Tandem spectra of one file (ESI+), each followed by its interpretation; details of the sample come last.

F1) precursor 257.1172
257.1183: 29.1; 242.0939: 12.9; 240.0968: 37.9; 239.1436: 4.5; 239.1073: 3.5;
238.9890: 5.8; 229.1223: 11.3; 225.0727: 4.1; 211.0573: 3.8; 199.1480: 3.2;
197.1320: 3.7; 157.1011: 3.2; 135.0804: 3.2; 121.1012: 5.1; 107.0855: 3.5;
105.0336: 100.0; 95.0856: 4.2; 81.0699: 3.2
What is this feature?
Composition C16H17O3+; not identified further. (p = 1.00). It comes off at 585 s.
Peak formulas, by exact mass: m/z 95.0856 C7H11+ | m/z 105.0336 C7H5O+ | m/z 229.1223 C15H17O2+ (loss of CO) | m/z 242.0939 C15H14O3+• | m/z 257.1183 precursor

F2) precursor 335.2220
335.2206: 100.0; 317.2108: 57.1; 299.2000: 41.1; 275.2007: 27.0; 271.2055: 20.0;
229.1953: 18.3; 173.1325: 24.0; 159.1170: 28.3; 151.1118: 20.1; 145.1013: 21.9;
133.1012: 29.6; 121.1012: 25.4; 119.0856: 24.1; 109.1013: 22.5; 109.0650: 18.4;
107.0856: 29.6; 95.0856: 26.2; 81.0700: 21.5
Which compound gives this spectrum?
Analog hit: Dihydroartemisinin | CC1CCC2C(C)C(O)OC3OC4(C)CCC1C32OO4 | [M+H-H2O]+ | delta +68.0626 | +C5H8. That gives C20H31O4+. The formula is firmer than the structure. It comes off at 547 s.
Peak formulas, by exact mass: m/z 81.0700 C6H9+ | m/z 95.0856 C7H11+ | m/z 107.0856 C8H11+ | m/z 109.0650 C7H9O+ | m/z 119.0856 C9H11+ | m/z 133.1012 C10H13+ | m/z 145.1013 C11H13+ | m/z 159.1170 C12H15+ | m/z 173.1325 C13H17+ | m/z 229.1953 C17H25+ | m/z 271.2055 C19H27O+ (loss of CH2O2 + H2O) | m/z 275.2007 C18H27O2+ (loss of C2H4O2) | m/z 299.2000 C20H27O2+ (loss of 2 H2O) | m/z 317.2108 C20H29O3+ (loss of H2O) | m/z 335.2206 precursor

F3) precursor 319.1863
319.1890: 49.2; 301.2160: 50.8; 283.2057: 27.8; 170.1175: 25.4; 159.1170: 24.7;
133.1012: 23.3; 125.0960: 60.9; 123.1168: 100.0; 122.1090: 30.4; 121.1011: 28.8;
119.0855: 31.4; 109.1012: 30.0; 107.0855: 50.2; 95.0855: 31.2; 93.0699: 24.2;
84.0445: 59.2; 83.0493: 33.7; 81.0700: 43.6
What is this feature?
Formula only (level 4): C14H26N2O6, [M+H]+. It comes off at 586 s.
Peak formulas, by exact mass: m/z 81.0700 C6H9+ | m/z 83.0493 C5H7O+ | m/z 84.0445 C4H6NO+ | m/z 93.0699 C7H9+ | m/z 95.0855 C7H11+ | m/z 107.0855 C8H11+ | m/z 109.1012 C8H13+ | m/z 119.0855 C9H11+ | m/z 123.1168 C9H15+ | m/z 125.0960 C8H13O+ | m/z 133.1012 C10H13+ | m/z 159.1170 C12H15+ | m/z 170.1175 C9H16NO2+ | m/z 319.1890 precursor

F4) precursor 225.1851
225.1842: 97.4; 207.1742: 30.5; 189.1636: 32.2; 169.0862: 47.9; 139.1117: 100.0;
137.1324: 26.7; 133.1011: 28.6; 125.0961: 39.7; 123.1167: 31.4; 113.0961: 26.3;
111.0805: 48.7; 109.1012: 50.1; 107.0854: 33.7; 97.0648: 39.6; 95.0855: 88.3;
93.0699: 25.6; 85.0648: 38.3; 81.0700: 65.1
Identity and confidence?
Composition C14H25O2+; not identified further. (p = 1.00). It comes off at 580 s.
Peak formulas, by exact mass: m/z 81.0700 C6H9+ | m/z 85.0648 C5H9O+ | m/z 93.0699 C7H9+ | m/z 95.0855 C7H11+ | m/z 97.0648 C6H9O+ | m/z 107.0854 C8H11+ | m/z 109.1012 C8H13+ | m/z 111.0805 C7H11O+ | m/z 113.0961 C7H13O+ | m/z 123.1167 C9H15+ | m/z 125.0961 C8H13O+ | m/z 137.1324 C10H17+ (loss of C4H8O2) | m/z 139.1117 C9H15O+ (loss of C5H10O) | m/z 189.1636 C14H21+ (loss of 2 H2O) | m/z 207.1742 C14H23O+ (loss of H2O) | m/z 225.1842 precursor

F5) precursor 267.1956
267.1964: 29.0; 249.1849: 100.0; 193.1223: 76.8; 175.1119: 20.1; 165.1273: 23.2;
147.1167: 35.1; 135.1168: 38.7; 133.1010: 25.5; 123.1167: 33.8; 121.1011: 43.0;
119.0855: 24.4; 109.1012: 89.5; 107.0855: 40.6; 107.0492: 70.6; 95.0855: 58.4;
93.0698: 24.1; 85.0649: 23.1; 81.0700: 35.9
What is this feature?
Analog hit: b-Caryophyllene oxide | C=C1CCC2OC2(C)CCC2C1CC2(C)C | [M+H]+ | delta +46.0055 | +CH2O2. Formula C16H26O3, [M+H]+. The formula is firmer than the structure. It comes off at 578 s.
Peak formulas, by exact mass: m/z 81.0700 C6H9+ | m/z 85.0649 C5H9O+ | m/z 93.0698 C7H9+ | m/z 95.0855 C7H11+ | m/z 107.0855 C8H11+ | m/z 109.1012 C8H13+ | m/z 119.0855 C9H11+ | m/z 123.1167 C9H15+ | m/z 133.1010 C10H13+ | m/z 135.1168 C10H15+ | m/z 147.1167 C11H15+ | m/z 165.1273 C11H17O+ | m/z 193.1223 C12H17O2+ (loss of C4H10O) | m/z 249.1849 C16H25O2+ (loss of H2O) | m/z 267.1964 precursor

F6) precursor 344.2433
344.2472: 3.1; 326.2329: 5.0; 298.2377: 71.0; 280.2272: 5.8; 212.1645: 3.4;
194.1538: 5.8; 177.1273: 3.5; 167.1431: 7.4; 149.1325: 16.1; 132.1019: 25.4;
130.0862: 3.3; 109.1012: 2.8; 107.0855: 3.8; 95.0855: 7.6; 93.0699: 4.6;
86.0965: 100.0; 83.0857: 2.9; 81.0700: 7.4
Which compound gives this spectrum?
Level 3: related to FA 12:2 amide of leucine, with +H2O2 (+34.0055 Da). Formula C18H33NO5, [M+H]+. The link is tentative. It comes off at 590 s.
Peak formulas, by exact mass: m/z 81.0700 C6H9+ | m/z 83.0857 C6H11+ | m/z 86.0965 C5H12N+ | m/z 93.0699 C7H9+ | m/z 95.0855 C7H11+ | m/z 107.0855 C8H11+ | m/z 109.1012 C8H13+ | m/z 130.0862 C6H12NO2+ | m/z 132.1019 C6H14NO2+ | m/z 298.2377 C17H32NO3+ (loss of CH2O2) | m/z 344.2472 precursor

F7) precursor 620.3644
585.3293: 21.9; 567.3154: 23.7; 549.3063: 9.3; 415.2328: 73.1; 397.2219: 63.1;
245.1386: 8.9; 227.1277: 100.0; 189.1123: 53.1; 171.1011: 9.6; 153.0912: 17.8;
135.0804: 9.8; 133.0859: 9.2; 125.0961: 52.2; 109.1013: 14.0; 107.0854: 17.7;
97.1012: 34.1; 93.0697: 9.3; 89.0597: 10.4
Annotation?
Composition C30H54NO12+; not identified further. (p = 0.99). It comes off at 579 s.
Peak formulas, by exact mass: m/z 89.0597 C4H9O2+ | m/z 93.0697 C7H9+ | m/z 97.1012 C7H13+ | m/z 107.0854 C8H11+ | m/z 109.1013 C8H13+ | m/z 125.0961 C8H13O+ | m/z 133.0859 C6H13O3+ | m/z 135.0804 C9H11O+ | m/z 153.0912 C9H13O2+ | m/z 171.1011 C9H15O3+ | m/z 189.1123 C9H17O4+ | m/z 227.1277 C12H19O4+ | m/z 245.1386 C12H21O5+ | m/z 397.2219 C21H33O7+ | m/z 415.2328 C21H35O8+ | m/z 549.3063 C30H45O9+ (loss of H9NO3) | m/z 567.3154 C30H47O10+ (loss of 2 H2O + NH3)

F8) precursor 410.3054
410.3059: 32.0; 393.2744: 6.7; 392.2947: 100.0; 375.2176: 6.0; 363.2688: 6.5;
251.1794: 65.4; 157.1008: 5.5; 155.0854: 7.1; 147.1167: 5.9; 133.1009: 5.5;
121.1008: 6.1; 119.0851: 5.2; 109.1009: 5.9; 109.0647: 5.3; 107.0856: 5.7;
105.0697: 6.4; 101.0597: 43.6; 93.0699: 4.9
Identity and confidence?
Composition C27H40NO2+; not identified further. (p = 0.99). It comes off at 552 s.
Peak formulas, by exact mass: m/z 93.0699 C7H9+ | m/z 101.0597 C5H9O2+ | m/z 105.0697 C8H9+ | m/z 107.0856 C8H11+ | m/z 109.0647 C7H9O+ | m/z 109.1009 C8H13+ | m/z 119.0851 C9H11+ | m/z 133.1009 C10H13+ | m/z 147.1167 C11H15+ | m/z 155.0854 C12H11+ | m/z 157.1008 C12H13+ | m/z 251.1794 C19H23+ | m/z 363.2688 C26H35O+ (loss of CH5NO) | m/z 392.2947 C27H38NO+ (loss of H2O) | m/z 410.3059 precursor

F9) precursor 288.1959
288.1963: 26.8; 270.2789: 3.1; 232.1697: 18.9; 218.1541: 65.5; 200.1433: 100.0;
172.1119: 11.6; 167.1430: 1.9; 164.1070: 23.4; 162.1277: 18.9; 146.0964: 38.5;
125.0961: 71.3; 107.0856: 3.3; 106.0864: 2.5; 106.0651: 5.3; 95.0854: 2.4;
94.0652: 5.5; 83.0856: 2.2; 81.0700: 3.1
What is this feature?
Composition C18H26NO2+; not identified further. (p = 0.99). It comes off at 585 s.
Peak formulas, by exact mass: m/z 94.0652 C6H8N+ | m/z 106.0651 C7H8N+ | m/z 125.0961 C8H13O+ | m/z 146.0964 C10H12N+ | m/z 162.1277 C11H16N+ | m/z 164.1070 C10H14NO+ | m/z 172.1119 C12H14N+ | m/z 200.1433 C14H18N+ (loss of C4H8O2) | m/z 218.1541 C14H20NO+ (loss of C4H6O) | m/z 232.1697 C15H22NO+ (loss of C3H4O) | m/z 288.1963 precursor

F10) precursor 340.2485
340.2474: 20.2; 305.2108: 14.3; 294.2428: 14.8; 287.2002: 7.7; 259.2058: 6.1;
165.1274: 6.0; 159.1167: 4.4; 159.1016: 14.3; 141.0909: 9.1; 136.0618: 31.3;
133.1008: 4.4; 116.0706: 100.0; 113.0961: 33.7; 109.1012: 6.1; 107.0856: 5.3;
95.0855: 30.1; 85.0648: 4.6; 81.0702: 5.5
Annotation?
Likely formula C19H33NO4 ([M+H]+, ion C19H34NO4+). Likely class: Carboxylic acids and derivatives. (p = 0.94). It comes off at 573 s.
Peak formulas, by exact mass: m/z 81.0702 C6H9+ | m/z 85.0648 C5H9O+ | m/z 95.0855 C7H11+ | m/z 107.0856 C8H11+ | m/z 109.1012 C8H13+ | m/z 113.0961 C7H13O+ | m/z 116.0706 C5H10NO2+ | m/z 133.1008 C10H13+ | m/z 141.0909 C8H13O2+ | m/z 159.1016 C8H15O3+ | m/z 159.1167 C12H15+ | m/z 165.1274 C11H17O+ | m/z 259.2058 C18H27O+ (loss of CH7NO3) | m/z 287.2002 C19H27O2+ (loss of 2 H2O + NH3) | m/z 294.2428 C18H32NO2+ (loss of CH2O2) | m/z 305.2108 C19H29O3+ (loss of H2O + NH3) | m/z 340.2474 precursor

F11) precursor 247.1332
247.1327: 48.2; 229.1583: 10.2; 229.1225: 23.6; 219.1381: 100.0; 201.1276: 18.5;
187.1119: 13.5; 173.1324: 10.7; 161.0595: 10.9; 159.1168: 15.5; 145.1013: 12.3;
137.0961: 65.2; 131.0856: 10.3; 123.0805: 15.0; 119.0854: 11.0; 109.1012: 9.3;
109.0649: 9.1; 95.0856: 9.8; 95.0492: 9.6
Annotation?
Composition C15H19O3+; not identified further. (p = 1.00). It comes off at 551 s.
Peak formulas, by exact mass: m/z 95.0492 C6H7O+ | m/z 95.0856 C7H11+ | m/z 109.0649 C7H9O+ | m/z 109.1012 C8H13+ | m/z 119.0854 C9H11+ | m/z 123.0805 C8H11O+ | m/z 131.0856 C10H11+ | m/z 137.0961 C9H13O+ | m/z 145.1013 C11H13+ | m/z 159.1168 C12H15+ (loss of C3H4O3) | m/z 161.0595 C10H9O2+ (loss of C5H10O) | m/z 173.1324 C13H17+ (loss of C2H2O3) | m/z 187.1119 C13H15O+ (loss of C2H4O2) | m/z 201.1276 C14H17O+ (loss of CH2O2) | m/z 219.1381 C14H19O2+ (loss of CO) | m/z 229.1225 C15H17O2+ (loss of H2O) | m/z 247.1327 precursor

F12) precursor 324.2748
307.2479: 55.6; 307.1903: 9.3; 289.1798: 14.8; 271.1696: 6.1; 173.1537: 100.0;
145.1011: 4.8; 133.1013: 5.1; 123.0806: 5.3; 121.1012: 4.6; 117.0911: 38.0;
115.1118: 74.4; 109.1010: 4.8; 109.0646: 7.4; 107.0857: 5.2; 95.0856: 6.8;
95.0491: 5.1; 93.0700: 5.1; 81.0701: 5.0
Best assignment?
Likely formula C16H34O5 ([M+NH4]+, ion C16H38NO5+). Likely class: Organooxygen compounds. (p = 0.95). It comes off at 546 s.
Peak formulas, by exact mass: m/z 81.0701 C6H9+ | m/z 93.0700 C7H9+ | m/z 95.0491 C6H7O+ | m/z 95.0856 C7H11+ | m/z 107.0857 C8H11+ | m/z 109.0646 C7H9O+ | m/z 109.1010 C8H13+ | m/z 115.1118 C7H15O+ | m/z 117.0911 C6H13O2+ | m/z 123.0806 C8H11O+ | m/z 133.1013 C10H13+ | m/z 145.1011 C11H13+ | m/z 173.1537 C10H21O2+ | m/z 307.2479 C16H35O5+ (loss of NH3)
Candidates for C16H34O5 [M+NH4]+, with the chance of each: CCCCOCC(C)OCC(C)OCC(C)OCC(C)O 45% | 3-[3-[3-(3-butoxypropoxy)propoxy]propoxy]propan-1-ol, CCCCOCCCOCCCOCCCOCCCO 16% | 2-[2-[2-(2-butoxypropoxy)propoxy]propoxy]propan-1-ol, CCCCOC(C)COC(C)COC(C)COC(C)CO 4% | something else 35%

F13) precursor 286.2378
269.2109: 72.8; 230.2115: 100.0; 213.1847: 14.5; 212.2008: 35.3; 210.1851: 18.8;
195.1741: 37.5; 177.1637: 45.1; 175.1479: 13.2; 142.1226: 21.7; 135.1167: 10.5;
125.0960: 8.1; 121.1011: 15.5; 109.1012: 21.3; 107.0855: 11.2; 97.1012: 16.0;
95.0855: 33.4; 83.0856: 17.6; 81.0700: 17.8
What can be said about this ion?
Composition C16H32NO3+; not identified further. (p = 0.97). It comes off at 557 s.
Peak formulas, by exact mass: m/z 81.0700 C6H9+ | m/z 83.0856 C6H11+ | m/z 95.0855 C7H11+ | m/z 97.1012 C7H13+ | m/z 107.0855 C8H11+ | m/z 109.1012 C8H13+ | m/z 125.0960 C8H13O+ | m/z 135.1167 C10H15+ | m/z 142.1226 C8H16NO+ | m/z 175.1479 C13H19+ | m/z 177.1637 C13H21+ | m/z 195.1741 C13H23O+ (loss of C3H9NO2) | m/z 210.1851 C13H24NO+ (loss of C3H8O2) | m/z 212.2008 C13H26NO+ (loss of C3H6O2) | m/z 213.1847 C13H25O2+ (loss of C3H7NO) | m/z 230.2115 C13H28NO2+ (loss of C3H4O) | m/z 269.2109 C16H29O3+ (loss of NH3)

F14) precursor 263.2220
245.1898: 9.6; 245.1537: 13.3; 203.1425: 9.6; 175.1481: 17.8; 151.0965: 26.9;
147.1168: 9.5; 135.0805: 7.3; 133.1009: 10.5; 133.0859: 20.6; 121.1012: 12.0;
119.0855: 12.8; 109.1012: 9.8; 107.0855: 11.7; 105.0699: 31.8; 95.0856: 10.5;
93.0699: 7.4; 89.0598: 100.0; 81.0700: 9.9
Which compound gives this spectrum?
Likely formula C14H30O4 ([M+H]+, ion C14H31O4+). Likely class: Organooxygen compounds. (p = 0.95). It comes off at 574 s.
Peak formulas, by exact mass: m/z 81.0700 C6H9+ | m/z 93.0699 C7H9+ | m/z 95.0856 C7H11+ | m/z 105.0699 C8H9+ | m/z 107.0855 C8H11+ | m/z 109.1012 C8H13+ | m/z 119.0855 C9H11+ | m/z 133.1009 C10H13+ | m/z 147.1168 C11H15+ | m/z 151.0965 C6H15O4+ | m/z 175.1481 C13H19+ (loss of CH12O4)
Candidates for C14H30O4 [M+H]+, with the chance of each: 2-[2-(2-octoxyethoxy)ethoxy]ethanol, CCCCCCCCOCCOCCOCCO 19% | something else 81%

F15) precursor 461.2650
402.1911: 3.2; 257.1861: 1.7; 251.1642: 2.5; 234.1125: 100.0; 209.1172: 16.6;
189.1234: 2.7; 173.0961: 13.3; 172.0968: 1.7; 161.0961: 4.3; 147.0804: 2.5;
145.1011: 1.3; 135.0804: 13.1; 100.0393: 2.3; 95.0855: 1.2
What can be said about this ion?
Likely formula C25H33NO6 ([M+NH4]+, ion C25H37N2O6+). Likely class: Benzene and substituted derivatives. (p = 0.93). It comes off at 569 s.
Peak formulas, by exact mass: m/z 135.0804 C9H11O+ | m/z 161.0961 C11H13O+ | m/z 173.0961 C12H13O+ | m/z 209.1172 C12H17O3+ | m/z 234.1125 C13H16NO3+
Candidates for C25H33NO6 [M+NH4]+, with the chance of each: CC(C)OCC(O)COc1ccc(C(C)(C)c2ccc(OCC3CNC(=O)O3)cc2)cc1 (in silico) 20% | something else 80%

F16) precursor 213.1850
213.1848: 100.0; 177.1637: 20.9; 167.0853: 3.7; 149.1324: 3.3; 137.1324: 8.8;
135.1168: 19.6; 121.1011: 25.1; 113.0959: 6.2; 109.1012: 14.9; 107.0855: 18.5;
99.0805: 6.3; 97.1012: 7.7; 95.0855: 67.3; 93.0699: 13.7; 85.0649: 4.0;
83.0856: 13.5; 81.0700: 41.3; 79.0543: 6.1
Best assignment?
Likely formula C13H24O2 ([M+H]+, ion C13H25O2+). (p = 0.88). It comes off at 573 s.
Peak formulas, by exact mass: m/z 79.0543 C6H7+ | m/z 81.0700 C6H9+ | m/z 83.0856 C6H11+ | m/z 85.0649 C5H9O+ | m/z 93.0699 C7H9+ | m/z 95.0855 C7H11+ | m/z 97.1012 C7H13+ | m/z 99.0805 C6H11O+ | m/z 107.0855 C8H11+ | m/z 109.1012 C8H13+ | m/z 113.0959 C7H13O+ | m/z 135.1168 C10H15+ (loss of C3H10O2) | m/z 137.1324 C10H17+ (loss of C3H8O2) | m/z 149.1324 C11H17+ (loss of C2H8O2) | m/z 177.1637 C13H21+ (loss of 2 H2O) | m/z 213.1848 precursor

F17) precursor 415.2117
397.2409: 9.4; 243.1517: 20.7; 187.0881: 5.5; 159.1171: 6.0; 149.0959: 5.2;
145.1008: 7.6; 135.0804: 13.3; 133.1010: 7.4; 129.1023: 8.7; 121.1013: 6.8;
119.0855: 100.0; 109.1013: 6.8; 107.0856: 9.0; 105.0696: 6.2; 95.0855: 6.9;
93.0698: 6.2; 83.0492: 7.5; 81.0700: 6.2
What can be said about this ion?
Composition C24H31O6+; not identified further. (p = 0.96). It comes off at 582 s.
Peak formulas, by exact mass: m/z 81.0700 C6H9+ | m/z 83.0492 C5H7O+ | m/z 93.0698 C7H9+ | m/z 95.0855 C7H11+ | m/z 105.0696 C8H9+ | m/z 107.0856 C8H11+ | m/z 109.1013 C8H13+ | m/z 119.0855 C9H11+ | m/z 133.1010 C10H13+ | m/z 135.0804 C9H11O+ | m/z 145.1008 C11H13+ | m/z 149.0959 C10H13O+ | m/z 159.1171 C12H15+

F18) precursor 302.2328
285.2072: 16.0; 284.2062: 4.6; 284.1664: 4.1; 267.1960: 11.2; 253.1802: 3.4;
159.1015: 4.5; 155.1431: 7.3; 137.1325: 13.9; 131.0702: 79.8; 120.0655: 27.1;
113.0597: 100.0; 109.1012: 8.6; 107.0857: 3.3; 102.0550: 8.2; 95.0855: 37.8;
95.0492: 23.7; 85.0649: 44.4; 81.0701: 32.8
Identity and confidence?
Composition C16H32NO4+; not identified further. (p = 1.00). It comes off at 590 s.
Peak formulas, by exact mass: m/z 81.0701 C6H9+ | m/z 85.0649 C5H9O+ | m/z 95.0492 C6H7O+ | m/z 95.0855 C7H11+ | m/z 109.1012 C8H13+ | m/z 113.0597 C6H9O2+ | m/z 131.0702 C6H11O3+ | m/z 137.1325 C10H17+ | m/z 155.1431 C10H19O+ | m/z 159.1015 C8H15O3+ | m/z 267.1960 C16H27O3+ (loss of H2O + NH3)

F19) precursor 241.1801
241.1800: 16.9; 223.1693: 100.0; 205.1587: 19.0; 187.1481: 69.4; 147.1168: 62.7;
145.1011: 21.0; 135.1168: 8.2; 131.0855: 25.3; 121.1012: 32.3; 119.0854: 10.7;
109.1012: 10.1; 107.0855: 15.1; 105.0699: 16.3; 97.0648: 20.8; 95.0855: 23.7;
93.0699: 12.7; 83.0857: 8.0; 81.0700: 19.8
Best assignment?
Composition C14H25O3+; not identified further. (p = 0.99). It comes off at 549 s.
Peak formulas, by exact mass: m/z 81.0700 C6H9+ | m/z 83.0857 C6H11+ | m/z 93.0699 C7H9+ | m/z 95.0855 C7H11+ | m/z 97.0648 C6H9O+ | m/z 105.0699 C8H9+ | m/z 107.0855 C8H11+ | m/z 109.1012 C8H13+ | m/z 119.0854 C9H11+ | m/z 131.0855 C10H11+ | m/z 135.1168 C10H15+ | m/z 145.1011 C11H13+ (loss of C3H12O3) | m/z 147.1168 C11H15+ (loss of C3H10O3) | m/z 187.1481 C14H19+ (loss of 3 H2O) | m/z 205.1587 C14H21O+ (loss of 2 H2O) | m/z 223.1693 C14H23O2+ (loss of H2O) | m/z 241.1800 precursor

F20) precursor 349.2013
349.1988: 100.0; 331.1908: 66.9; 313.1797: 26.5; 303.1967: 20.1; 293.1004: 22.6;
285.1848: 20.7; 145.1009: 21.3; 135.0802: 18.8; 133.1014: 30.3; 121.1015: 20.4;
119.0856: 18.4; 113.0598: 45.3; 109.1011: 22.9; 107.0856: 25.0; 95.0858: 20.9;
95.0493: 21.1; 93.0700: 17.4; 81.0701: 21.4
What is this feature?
No annotation. It comes off at 549 s.

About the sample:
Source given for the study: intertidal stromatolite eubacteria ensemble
Mass spectrometer: Q Exactive
Extract: methanol (100%)
Site: S4
Material: pool water (dissolved organic matter)
Method: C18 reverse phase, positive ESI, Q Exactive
Setting: stromatolite barrage pool
Dataset: South African (Nov 2018) stromatolites Dissolved Organic Matter analysis of Schoenmakerskop barrage pool
MassIVE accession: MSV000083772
